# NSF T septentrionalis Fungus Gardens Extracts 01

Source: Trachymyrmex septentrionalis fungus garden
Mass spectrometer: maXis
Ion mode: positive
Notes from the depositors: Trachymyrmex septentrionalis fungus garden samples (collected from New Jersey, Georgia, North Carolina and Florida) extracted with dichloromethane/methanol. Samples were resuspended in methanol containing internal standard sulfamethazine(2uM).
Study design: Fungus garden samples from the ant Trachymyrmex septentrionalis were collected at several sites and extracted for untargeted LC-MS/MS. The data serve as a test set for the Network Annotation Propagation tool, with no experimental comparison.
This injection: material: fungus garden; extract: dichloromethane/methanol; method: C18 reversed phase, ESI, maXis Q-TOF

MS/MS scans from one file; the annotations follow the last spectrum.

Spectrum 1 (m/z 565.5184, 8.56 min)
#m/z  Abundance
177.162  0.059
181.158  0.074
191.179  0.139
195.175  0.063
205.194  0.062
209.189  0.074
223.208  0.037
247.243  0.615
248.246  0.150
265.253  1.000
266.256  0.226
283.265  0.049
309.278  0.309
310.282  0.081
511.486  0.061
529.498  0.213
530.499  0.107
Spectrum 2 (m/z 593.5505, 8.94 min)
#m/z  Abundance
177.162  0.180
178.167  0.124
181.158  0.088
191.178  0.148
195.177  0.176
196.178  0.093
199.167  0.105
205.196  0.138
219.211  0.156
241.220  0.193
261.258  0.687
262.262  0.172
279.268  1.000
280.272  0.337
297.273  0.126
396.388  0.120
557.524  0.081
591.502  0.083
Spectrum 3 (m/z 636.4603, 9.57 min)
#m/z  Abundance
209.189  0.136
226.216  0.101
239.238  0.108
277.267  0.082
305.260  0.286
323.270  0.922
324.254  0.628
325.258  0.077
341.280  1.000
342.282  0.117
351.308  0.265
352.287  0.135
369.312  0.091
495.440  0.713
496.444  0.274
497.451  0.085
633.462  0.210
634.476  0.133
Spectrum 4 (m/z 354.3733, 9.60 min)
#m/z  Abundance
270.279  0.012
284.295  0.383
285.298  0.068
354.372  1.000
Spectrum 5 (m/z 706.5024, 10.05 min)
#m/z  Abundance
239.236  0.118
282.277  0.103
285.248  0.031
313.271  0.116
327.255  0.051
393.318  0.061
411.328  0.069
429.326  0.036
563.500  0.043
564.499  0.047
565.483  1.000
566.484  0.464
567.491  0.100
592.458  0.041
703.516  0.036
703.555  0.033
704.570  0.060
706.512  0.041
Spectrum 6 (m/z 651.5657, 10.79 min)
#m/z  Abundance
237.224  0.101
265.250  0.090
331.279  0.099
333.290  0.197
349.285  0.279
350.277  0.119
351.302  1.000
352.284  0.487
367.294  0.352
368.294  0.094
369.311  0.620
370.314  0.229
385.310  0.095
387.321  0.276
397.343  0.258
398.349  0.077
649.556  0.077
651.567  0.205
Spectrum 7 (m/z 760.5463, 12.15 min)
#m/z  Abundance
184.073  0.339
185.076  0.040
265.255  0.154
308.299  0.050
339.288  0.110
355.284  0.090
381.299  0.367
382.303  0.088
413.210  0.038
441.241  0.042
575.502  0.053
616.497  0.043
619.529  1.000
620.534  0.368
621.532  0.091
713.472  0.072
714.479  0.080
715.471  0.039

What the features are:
1 (565.5184): The ion is C36H69O4+. Likely class: Fatty Acyls.
Fragment ions: 529.498 C36H65O2+ (2 H2O lost) | 511.486 C36H63O+ (3 H2O lost) | 309.278 C20H37O2+ | 265.253 C18H33O+ | 247.243 C18H31+ | 209.189 C14H25O+ | 195.175 C13H23O+ | 191.179 C14H23+ | 181.158 C12H21O+
2 (593.5505): The ion is C38H73O4+. Likely class: Fatty Acyls.
Fragment ions: 279.268 C19H35O+ | 261.258 C19H33+ | 219.211 C16H27+ | 205.196 C15H25+ | 181.158 C12H21O+
3 (636.4603): [M+H]+ of PE 28:0, C33H66NO8P (rule-based lipid annotation). Sum composition; the individual chains are not resolved.
Fragment ions: 495.440 C31H59O4+ (C2H8NO4P lost) | 324.254 C19H34NO3+ | 323.270 C17H40O3P+ | 239.238 C16H31O+ | 226.216 C14H28NO+ | 209.189 C14H25O+
4 (354.3733): Likely formula C23H47NO ([M+H]+, ion C23H48NO+).
Fragment ions: 354.372 C23H48NO+ precursor | 284.295 C18H38NO+ (C5H10 lost)
5 (706.5024): The ion is C37H73NO9P+. Likely class: Glycerophospholipids.
Fragment ions: 592.458 C35H62NO6+ (C2H11O3P lost) | 567.491 C35H68O3P+ (C2H5NO6 lost) | 565.483 C35H65O5+ (C2H8NO4P lost) | 564.499 C35H66NO4+ (C2H7O5P lost) | 239.236 C16H31O+
6 (651.5657): Likely formula C39H74N2O5 ([M+H]+, ion C39H75N2O5+). Likely class: Carboxylic acids and derivatives.
Fragment ions: 651.567 C39H75N2O5+ precursor | 397.343 C23H45N2O3+ | 387.321 C21H43N2O4+ | 369.311 C21H41N2O3+ | 367.294 C21H39N2O3+ | 352.284 C21H38NO3+ | 351.302 C21H39N2O2+ | 349.285 C21H37N2O2+ | 333.290 C21H37N2O+
Candidates for C39H74N2O5 [M+H]+, with the chance of each: CCCCCCCCC=CCCCCCCCC(=O)OC(CCCCCCCCCCCCC)CC(=O)NC(CCCN)C(=O)O (in silico) (8%) | CCCCCCCCC=CCCCCCCCC(=O)OC(CCCCCCCC)CCCCCCC(=O)NC(CCCN)C(=O)O (7%) | something else (85%)
7 (760.5463): The ion is C41H79NO9P+. Likely class: Glycerophospholipids.
Fragment ions: 619.529 C39H71O5+ (C2H8NO4P lost) | 575.502 C37H67O4+ (C4H12NO5P lost) | 381.299 C23H41O4+ | 355.284 C21H39O4+ | 339.288 C21H39O3+ | 184.073 C5H15NO4P+
